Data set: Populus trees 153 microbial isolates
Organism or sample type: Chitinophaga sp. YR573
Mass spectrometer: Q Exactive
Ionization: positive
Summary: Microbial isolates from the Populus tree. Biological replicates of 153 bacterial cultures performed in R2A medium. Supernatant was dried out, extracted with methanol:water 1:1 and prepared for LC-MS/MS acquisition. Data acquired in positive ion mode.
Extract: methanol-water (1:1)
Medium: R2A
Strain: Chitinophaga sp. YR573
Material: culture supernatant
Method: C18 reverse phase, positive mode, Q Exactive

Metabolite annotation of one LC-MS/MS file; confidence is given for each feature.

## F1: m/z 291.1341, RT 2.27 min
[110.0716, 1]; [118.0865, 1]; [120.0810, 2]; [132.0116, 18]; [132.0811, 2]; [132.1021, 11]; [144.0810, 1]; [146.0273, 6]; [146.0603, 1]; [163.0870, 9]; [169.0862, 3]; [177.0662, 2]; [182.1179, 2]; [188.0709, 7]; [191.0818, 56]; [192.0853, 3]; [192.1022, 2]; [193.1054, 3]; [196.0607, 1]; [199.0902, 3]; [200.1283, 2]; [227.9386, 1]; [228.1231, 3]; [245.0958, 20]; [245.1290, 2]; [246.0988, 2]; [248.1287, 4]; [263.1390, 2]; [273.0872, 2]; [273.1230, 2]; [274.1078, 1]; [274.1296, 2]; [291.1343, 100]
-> C15H19N2O4+; most likely C15H18N2O4 as [M+H]+. No structure assigned.
Peaks: 132.1021 = C6H14NO2+; 163.0870 = C9H11N2O+; 169.0862 = C9H13O3+; 188.0709 = C11H10NO2+; 191.0818 = C10H11N2O2+; 245.1290 = C14H17N2O2+ loss of CH2O2; 248.1287 = C14H18NO3+ loss of HNCO; 291.1343 = C15H19N2O4+ (precursor)

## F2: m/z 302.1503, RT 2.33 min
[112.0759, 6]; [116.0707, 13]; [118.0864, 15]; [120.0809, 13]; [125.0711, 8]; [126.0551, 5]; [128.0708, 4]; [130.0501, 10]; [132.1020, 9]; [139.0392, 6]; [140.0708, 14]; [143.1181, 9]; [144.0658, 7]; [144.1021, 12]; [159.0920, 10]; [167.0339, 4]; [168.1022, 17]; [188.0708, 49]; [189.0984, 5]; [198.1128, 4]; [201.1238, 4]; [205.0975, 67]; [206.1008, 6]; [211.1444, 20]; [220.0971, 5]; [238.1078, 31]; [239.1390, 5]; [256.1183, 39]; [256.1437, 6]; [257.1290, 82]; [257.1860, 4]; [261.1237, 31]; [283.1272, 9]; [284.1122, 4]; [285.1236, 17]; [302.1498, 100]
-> Composition C16H20N3O3+; not identified further. Class: Carboxylic acids and derivatives.
Peaks: 112.0759 = C6H10NO+; 116.0707 = C5H10NO2+; 118.0864 = C5H12NO2+; 125.0711 = C6H9N2O+; 126.0551 = C6H8NO2+; 128.0708 = C6H10NO2+; 130.0501 = C5H8NO3+; 132.1020 = C6H14NO2+; 139.0392 = C7H7O3+; 140.0708 = C7H10NO2+; 143.1181 = C7H15N2O+; 144.0658 = C6H10NO3+; 144.1021 = C7H14NO2+; 159.0920 = C10H11N2+; 168.1022 = C9H14NO2+; 188.0708 = C11H10NO2+; 198.1128 = C10H16NO3+; 205.0975 = C11H13N2O2+ loss of C5H7NO; 220.0971 = C12H14NO3+ loss of C4H6N2; 257.1290 = C15H17N2O2+ loss of CH3NO; 261.1237 = C14H17N2O3+ loss of C2H3N; 285.1236 = C16H17N2O3+ loss of NH3; 302.1498 = C16H20N3O3+ (precursor)

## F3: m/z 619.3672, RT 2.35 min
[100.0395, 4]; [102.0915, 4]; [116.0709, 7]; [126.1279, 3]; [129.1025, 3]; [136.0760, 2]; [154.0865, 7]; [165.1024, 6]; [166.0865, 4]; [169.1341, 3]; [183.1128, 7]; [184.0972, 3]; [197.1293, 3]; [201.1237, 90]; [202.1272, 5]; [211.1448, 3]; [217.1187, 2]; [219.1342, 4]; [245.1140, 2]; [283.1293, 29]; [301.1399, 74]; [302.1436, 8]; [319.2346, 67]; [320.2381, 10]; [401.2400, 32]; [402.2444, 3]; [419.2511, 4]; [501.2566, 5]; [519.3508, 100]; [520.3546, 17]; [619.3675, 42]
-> Formula C27H50N6O10, ion [M+H]+. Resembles Desferrioxamine G1 (NCCCCCN(O)C(=O)CCC(=O)NCCCCCN(O)C(=O)CCC(=O)NCCCCCN(O)C(=O)CCC(=O)O) but not peak for peak; possibly an isomer. Compound class: Lipids and lipid-like molecules / Fatty Acyls.
Peaks: 201.1237 = C9H17N2O3+; 301.1399 = C13H21N2O6+; 319.2346 = C14H31N4O4+; 519.3508 = C23H47N6O7+; 619.3675 = C27H51N6O10+ (precursor)

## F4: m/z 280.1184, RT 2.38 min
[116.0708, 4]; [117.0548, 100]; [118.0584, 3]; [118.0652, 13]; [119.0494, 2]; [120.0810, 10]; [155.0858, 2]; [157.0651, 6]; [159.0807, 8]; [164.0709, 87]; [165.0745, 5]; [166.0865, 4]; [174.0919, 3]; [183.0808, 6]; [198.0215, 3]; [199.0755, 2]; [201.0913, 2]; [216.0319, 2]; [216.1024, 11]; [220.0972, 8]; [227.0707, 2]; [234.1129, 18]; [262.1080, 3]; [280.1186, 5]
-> Composition C14H18NO5+; not identified further.
Peaks: 116.0708 = C5H10NO2+; 117.0548 = C5H9O3+; 118.0652 = C8H8N+; 157.0651 = C11H9O+; 159.0807 = C11H11O+; 164.0709 = C9H10NO2+; 183.0808 = C13H11O+ loss of CH7NO4; 216.1024 = C13H14NO2+ loss of CH2O2 + H2O; 220.0972 = C12H14NO3+ loss of C2H4O2; 234.1129 = C13H16NO3+ loss of CH2O2; 280.1186 = C14H18NO5+ (precursor)

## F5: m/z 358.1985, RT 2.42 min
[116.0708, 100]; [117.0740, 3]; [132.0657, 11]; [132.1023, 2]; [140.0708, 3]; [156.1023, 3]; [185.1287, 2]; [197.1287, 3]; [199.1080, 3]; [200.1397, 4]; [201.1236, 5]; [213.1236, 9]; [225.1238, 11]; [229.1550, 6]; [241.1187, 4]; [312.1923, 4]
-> C16H28N3O6+; most likely C16H27N3O6 as [M+H]+. No structure assigned. Class: Carboxylic acids and derivatives.
Peaks: 116.0708 = C5H10NO2+; 132.0657 = C5H10NO3+; 201.1236 = C9H17N2O3+; 213.1236 = C10H17N2O3+; 225.1238 = C11H17N2O3+; 229.1550 = C11H21N2O3+; 241.1187 = C11H17N2O4+; 312.1923 = C15H26N3O4+ loss of CH2O2

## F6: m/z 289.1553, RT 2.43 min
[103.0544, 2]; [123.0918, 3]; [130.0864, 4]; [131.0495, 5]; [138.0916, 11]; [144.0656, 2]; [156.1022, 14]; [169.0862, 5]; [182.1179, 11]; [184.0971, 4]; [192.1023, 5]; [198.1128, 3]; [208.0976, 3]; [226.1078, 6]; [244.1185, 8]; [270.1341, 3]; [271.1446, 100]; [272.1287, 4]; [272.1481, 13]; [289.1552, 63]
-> C16H21N2O3+; most likely C16H20N2O3 as [M+H]+. No structure assigned.
Peaks: 131.0495 = C9H7O+; 138.0916 = C8H12NO+; 156.1022 = C8H14NO2+; 169.0862 = C9H13O3+; 182.1179 = C10H16NO2+; 184.0971 = C9H14NO3+; 192.1023 = C11H14NO2+ loss of C5H7NO; 271.1446 = C16H19N2O2+ loss of H2O; 289.1552 = C16H21N2O3+ (precursor)

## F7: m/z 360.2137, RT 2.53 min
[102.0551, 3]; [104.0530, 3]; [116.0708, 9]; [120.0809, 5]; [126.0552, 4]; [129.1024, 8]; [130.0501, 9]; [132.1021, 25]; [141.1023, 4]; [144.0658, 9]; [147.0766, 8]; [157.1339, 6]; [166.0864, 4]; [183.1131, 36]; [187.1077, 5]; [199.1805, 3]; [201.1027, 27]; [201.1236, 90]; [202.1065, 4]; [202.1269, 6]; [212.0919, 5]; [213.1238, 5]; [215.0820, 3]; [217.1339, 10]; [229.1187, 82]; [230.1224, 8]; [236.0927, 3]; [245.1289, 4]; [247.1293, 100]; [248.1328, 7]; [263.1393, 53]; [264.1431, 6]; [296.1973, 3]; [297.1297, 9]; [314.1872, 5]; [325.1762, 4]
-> C16H30N3O6+; most likely C16H29N3O6 as [M+H]+. No structure assigned.
Peaks: 116.0708 = C5H10NO2+; 129.1024 = C6H13N2O+; 130.0501 = C5H8NO3+; 132.1021 = C6H14NO2+; 141.1023 = C7H13N2O+; 144.0658 = C6H10NO3+; 147.0766 = C5H11N2O3+; 157.1339 = C8H17N2O+; 183.1131 = C9H15N2O2+; 187.1077 = C8H15N2O3+; 201.1236 = C9H17N2O3+; 212.0919 = C10H14NO4+; 213.1238 = C10H17N2O3+; 217.1339 = C13H17N2O+; 229.1187 = C10H17N2O4+; 247.1293 = C10H19N2O5+; 263.1393 = C14H19N2O3+ loss of C2H11NO3

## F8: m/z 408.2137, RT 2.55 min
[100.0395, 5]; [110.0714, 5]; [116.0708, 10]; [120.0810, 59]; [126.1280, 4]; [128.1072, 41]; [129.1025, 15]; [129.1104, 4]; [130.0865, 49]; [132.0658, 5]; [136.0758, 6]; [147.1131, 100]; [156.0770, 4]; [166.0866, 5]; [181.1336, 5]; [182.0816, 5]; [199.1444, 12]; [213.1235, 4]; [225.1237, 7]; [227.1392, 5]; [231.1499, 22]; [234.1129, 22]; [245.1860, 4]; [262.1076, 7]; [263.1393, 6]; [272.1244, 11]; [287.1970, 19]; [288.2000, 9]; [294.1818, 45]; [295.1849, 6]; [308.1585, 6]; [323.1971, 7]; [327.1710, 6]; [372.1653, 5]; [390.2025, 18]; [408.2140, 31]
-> C20H30N3O6+; most likely C20H29N3O6 as [M+H]+. No structure assigned.
Peaks: 100.0395 = C4H6NO2+; 110.0714 = C5H8N3+; 116.0708 = C5H10NO2+; 126.1280 = C8H16N+; 128.1072 = C7H14NO+; 129.1025 = C6H13N2O+; 130.0865 = C6H12NO2+; 132.0658 = C5H10NO3+; 136.0758 = C8H10NO+; 147.1131 = C6H15N2O2+; 156.0770 = C6H10N3O2+; 166.0866 = C9H12NO2+; 181.1336 = C10H17N2O+; 182.0816 = C9H12NO3+; 199.1444 = C10H19N2O2+; 213.1235 = C10H17N2O3+; 225.1237 = C11H17N2O3+; 227.1392 = C11H19N2O3+; 231.1499 = C14H19N2O+; 234.1129 = C13H16NO3+; 262.1076 = C14H16NO4+; 263.1393 = C14H19N2O3+; 272.1244 = C11H18N3O5+; 287.1970 = C14H27N2O4+; 294.1818 = C15H24N3O3+; 323.1971 = C17H27N2O4+ loss of C3H3NO2; 327.1710 = C19H23N2O3+ loss of CH7NO3; 390.2025 = C20H28N3O5+ loss of H2O; 408.2140 = C20H30N3O6+ (precursor)

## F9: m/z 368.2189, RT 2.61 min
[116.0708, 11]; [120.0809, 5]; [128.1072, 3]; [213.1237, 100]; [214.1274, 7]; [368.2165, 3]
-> C18H30N3O5+; most likely C18H29N3O5 as [M+H]+. No structure assigned. Class: Polypeptides.
Peaks: 116.0708 = C5H10NO2+; 213.1237 = C10H17N2O3+; 368.2165 = C18H30N3O5+ (precursor)

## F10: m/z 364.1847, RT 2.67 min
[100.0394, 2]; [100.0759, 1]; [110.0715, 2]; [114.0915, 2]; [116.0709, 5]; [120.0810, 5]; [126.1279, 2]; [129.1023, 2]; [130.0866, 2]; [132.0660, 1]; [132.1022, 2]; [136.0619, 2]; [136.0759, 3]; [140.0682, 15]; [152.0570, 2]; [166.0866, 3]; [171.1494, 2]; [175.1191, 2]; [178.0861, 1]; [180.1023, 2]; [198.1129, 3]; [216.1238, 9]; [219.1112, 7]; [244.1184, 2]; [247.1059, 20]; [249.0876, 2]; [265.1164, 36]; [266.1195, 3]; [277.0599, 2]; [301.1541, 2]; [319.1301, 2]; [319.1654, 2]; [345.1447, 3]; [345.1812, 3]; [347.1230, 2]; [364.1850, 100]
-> C16H27N3NaO5+; most likely C16H27N3O5 as [M+Na]+. No structure assigned.
Peaks: 100.0394 = C4H6NO2+; 100.0759 = C5H10NO+; 110.0715 = C5H8N3+; 114.0915 = C6H12NO+; 116.0709 = C5H10NO2+; 126.1279 = C8H16N+; 129.1023 = C6H13N2O+; 130.0866 = C6H12NO2+; 132.1022 = C6H14NO2+; 136.0759 = C8H10NO+; 140.0682 = C5H11NNaO2+; 166.0866 = C9H12NO2+; 171.1494 = C9H19N2O+; 180.1023 = C10H14NO2+; 198.1129 = C10H16NO3+; 216.1238 = C10H18NO4+; 219.1112 = C10H16N2NaO2+; 244.1184 = C11H18NO5+; 247.1059 = C11H16N2NaO3+; 265.1164 = C11H18N2NaO4+ loss of C5H9NO; 364.1850 = C16H27N3NaO5+ (precursor)

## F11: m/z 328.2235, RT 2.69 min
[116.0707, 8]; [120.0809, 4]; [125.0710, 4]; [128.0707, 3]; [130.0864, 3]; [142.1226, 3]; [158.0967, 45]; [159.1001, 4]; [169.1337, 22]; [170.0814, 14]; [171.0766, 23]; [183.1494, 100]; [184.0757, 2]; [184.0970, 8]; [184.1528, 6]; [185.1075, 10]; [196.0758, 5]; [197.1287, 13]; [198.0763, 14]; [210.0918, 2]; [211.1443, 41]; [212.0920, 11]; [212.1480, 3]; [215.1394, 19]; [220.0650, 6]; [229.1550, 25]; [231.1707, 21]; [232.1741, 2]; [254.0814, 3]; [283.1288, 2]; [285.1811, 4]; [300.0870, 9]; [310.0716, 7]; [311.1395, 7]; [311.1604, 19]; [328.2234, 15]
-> C16H30N3O4+; most likely C16H29N3O4 as [M+H]+. No structure assigned.
Candidates for C16H29N3O4 [M+H]+, with the chance of each: Diprotin B, CC(C)CC(NC(=O)C1CCCN1C(=O)C(N)C(C)C)C(=O)O: 0.19; CCC(C)C(NC(=O)C1CCCN1C(=O)C(N)C(C)C)C(=O)O: 0.09; not listed: 0.72
Peaks: 116.0707 = C5H10NO2+; 125.0710 = C6H9N2O+; 158.0967 = C11H12N+; 169.1337 = C9H17N2O+; 170.0814 = C8H12NO3+; 171.0766 = C7H11N2O3+; 183.1494 = C10H19N2O+; 184.0970 = C9H14NO3+; 197.1287 = C10H17N2O2+; 198.0763 = C9H12NO4+; 211.1443 = C11H19N2O2+; 212.0920 = C10H14NO4+; 215.1394 = C10H19N2O3+; 229.1550 = C11H21N2O3+ loss of C5H9NO; 231.1707 = C11H23N2O3+ loss of C5H7NO; 328.2234 = C16H30N3O4+ (precursor)

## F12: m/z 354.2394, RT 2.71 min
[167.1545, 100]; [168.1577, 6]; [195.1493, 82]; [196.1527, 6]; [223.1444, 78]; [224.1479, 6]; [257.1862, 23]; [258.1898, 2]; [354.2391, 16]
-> C18H32N3O4+; most likely C18H31N3O4 as [M+H]+. No structure assigned. Class: Carboxylic acids and derivatives.
Peaks: 167.1545 = C10H19N2+; 195.1493 = C11H19N2O+; 223.1444 = C12H19N2O2+; 257.1862 = C13H25N2O3+ loss of C5H7NO; 354.2391 = C18H32N3O4+ (precursor)

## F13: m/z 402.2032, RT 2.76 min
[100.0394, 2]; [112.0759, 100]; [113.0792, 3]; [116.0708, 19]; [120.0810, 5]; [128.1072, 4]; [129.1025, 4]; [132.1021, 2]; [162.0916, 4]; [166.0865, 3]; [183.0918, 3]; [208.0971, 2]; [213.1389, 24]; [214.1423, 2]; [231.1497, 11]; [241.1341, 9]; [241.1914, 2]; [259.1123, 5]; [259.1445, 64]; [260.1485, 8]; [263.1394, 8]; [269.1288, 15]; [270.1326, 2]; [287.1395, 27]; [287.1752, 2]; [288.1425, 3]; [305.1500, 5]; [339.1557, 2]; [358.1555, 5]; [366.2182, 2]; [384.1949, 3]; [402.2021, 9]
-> C21H28N3O5+; most likely C21H27N3O5 as [M+H]+. No structure assigned.
Peaks: 112.0759 = C6H10NO+; 116.0708 = C5H10NO2+; 128.1072 = C7H14NO+; 213.1389 = C14H17N2+; 231.1497 = C14H19N2O+; 241.1341 = C15H17N2O+; 259.1123 = C19H15O+; 259.1445 = C15H19N2O2+; 263.1394 = C14H19N2O3+; 269.1288 = C16H17N2O2+; 287.1395 = C16H19N2O3+; 305.1500 = C16H21N2O4+ loss of C5H7NO; 402.2021 = C21H28N3O5+ (precursor)

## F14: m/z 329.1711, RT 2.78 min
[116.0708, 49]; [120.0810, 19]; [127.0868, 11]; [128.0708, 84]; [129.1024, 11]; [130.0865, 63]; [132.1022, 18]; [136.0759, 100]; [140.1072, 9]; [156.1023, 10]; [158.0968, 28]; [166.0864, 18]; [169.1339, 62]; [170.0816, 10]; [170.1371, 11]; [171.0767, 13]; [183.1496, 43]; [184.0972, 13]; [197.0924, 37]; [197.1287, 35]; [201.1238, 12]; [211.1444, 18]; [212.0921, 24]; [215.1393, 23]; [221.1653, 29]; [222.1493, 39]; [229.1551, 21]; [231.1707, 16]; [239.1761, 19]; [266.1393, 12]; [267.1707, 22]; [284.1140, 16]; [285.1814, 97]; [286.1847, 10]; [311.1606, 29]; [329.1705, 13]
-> C15H25N2O6+; most likely C15H24N2O6 as [M+H]+. No structure assigned.
Peaks: 116.0708 = C5H10NO2+; 127.0868 = C6H11N2O+; 128.0708 = C6H10NO2+; 129.1024 = C6H13N2O+; 130.0865 = C6H12NO2+; 132.1022 = C6H14NO2+; 136.0759 = C8H10NO+; 140.1072 = C8H14NO+; 156.1023 = C8H14NO2+; 158.0968 = C11H12N+; 166.0864 = C9H12NO2+; 169.1339 = C9H17N2O+; 170.0816 = C8H12NO3+; 171.0767 = C7H11N2O3+; 183.1496 = C10H19N2O+; 184.0972 = C9H14NO3+; 197.0924 = C9H13N2O3+; 197.1287 = C10H17N2O2+; 201.1238 = C9H17N2O3+; 211.1444 = C11H19N2O2+; 212.0921 = C10H14NO4+; 215.1393 = C10H19N2O3+; 221.1653 = C13H21N2O+; 222.1493 = C13H20NO2+; 229.1551 = C11H21N2O3+; 231.1707 = C11H23N2O3+ loss of C4H2O3; 239.1761 = C13H23N2O2+ loss of C2H2O4; 266.1393 = C14H20NO4+ loss of CH5NO2; 267.1707 = C14H23N2O3+ loss of CH2O3; 284.1140 = C13H18NO6+ loss of C2H7N; 285.1814 = C14H25N2O4+ loss of CO2; 311.1606 = C15H23N2O5+ loss of H2O; 329.1705 = C15H25N2O6+ (precursor)

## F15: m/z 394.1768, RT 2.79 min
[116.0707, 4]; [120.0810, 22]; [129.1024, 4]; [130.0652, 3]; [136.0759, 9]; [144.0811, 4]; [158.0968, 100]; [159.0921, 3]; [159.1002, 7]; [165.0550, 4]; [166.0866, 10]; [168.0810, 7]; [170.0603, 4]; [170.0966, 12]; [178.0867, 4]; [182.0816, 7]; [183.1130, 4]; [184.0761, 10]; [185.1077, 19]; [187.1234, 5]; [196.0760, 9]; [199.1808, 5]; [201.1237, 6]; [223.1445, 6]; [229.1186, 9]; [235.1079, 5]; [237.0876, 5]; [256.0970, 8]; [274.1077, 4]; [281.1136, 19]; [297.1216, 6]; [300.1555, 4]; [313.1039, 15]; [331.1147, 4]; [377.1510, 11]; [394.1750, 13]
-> C22H24N3O4+; most likely C22H23N3O4 as [M+H]+. No structure assigned.
Candidates for C22H23N3O4 [M+H]+, with the chance of each: CC1NC(C(=O)NC(Cc2ccc(O)cc2)C(=O)O)Cc2c1[nH]c1ccccc21 (in silico): 0.16; not listed: 0.84
Peaks: 129.1024 = C6H13N2O+; 136.0759 = C8H10NO+; 158.0968 = C11H12N+; 165.0550 = C9H9O3+; 166.0866 = C9H12NO2+; 168.0810 = C12H10N+; 170.0966 = C12H12N+; 182.0816 = C9H12NO3+; 183.1130 = C9H15N2O2+; 184.0761 = C12H10NO+; 185.1077 = C12H13N2+; 187.1234 = C12H15N2+; 196.0760 = C13H10NO+; 201.1237 = C9H17N2O3+; 223.1445 = C12H19N2O2+; 229.1186 = C10H17N2O4+; 235.1079 = C12H15N2O3+; 237.0876 = C11H13N2O4+; 256.0970 = C15H14NO3+; 377.1510 = C22H21N2O4+ loss of NH3; 394.1750 = C22H24N3O4+ (precursor)

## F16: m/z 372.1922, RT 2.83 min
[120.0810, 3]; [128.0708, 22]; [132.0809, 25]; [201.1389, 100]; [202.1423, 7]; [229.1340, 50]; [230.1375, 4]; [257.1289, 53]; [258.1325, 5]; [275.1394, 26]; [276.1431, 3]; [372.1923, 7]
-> C20H26N3O4+; most likely C20H25N3O4 as [M+H]+. No structure assigned. Class: Carboxylic acids and derivatives.
Peaks: 128.0708 = C6H10NO2+; 132.0809 = C9H10N+; 201.1389 = C13H17N2+; 229.1340 = C14H17N2O+; 257.1289 = C15H17N2O2+; 275.1394 = C15H19N2O3+ loss of C5H7NO; 372.1923 = C20H26N3O4+ (precursor)

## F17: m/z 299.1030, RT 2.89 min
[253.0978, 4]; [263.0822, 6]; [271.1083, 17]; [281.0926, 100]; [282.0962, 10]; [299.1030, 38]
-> C16H15N2O4+; most likely C16H14N2O4 as [M+H]+. No structure assigned.
Candidates for C16H14N2O4 [M+H]+, with the chance of each: O=C(O)CCCc1nc(C(=O)O)cc2c1[nH]c1ccccc12 (in silico): 0.17; not listed: 0.83
Peaks: 263.0822 = C16H11N2O2+ loss of 2 H2O; 271.1083 = C15H15N2O3+ loss of CO; 281.0926 = C16H13N2O3+ loss of H2O; 299.1030 = C16H15N2O4+ (precursor)

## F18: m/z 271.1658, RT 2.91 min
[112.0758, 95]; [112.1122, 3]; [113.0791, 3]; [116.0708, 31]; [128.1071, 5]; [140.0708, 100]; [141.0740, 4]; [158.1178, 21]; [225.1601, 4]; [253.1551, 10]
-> C13H23N2O4+; most likely C13H22N2O4 as [M+H]+. No structure assigned. Class: Carboxylic acids and derivatives.
Peaks: 112.0758 = C6H10NO+; 116.0708 = C5H10NO2+; 128.1071 = C7H14NO+; 140.0708 = C7H10NO2+; 158.1178 = C8H16NO2+; 225.1601 = C12H21N2O2+ loss of CH2O2; 253.1551 = C13H21N2O3+ loss of H2O
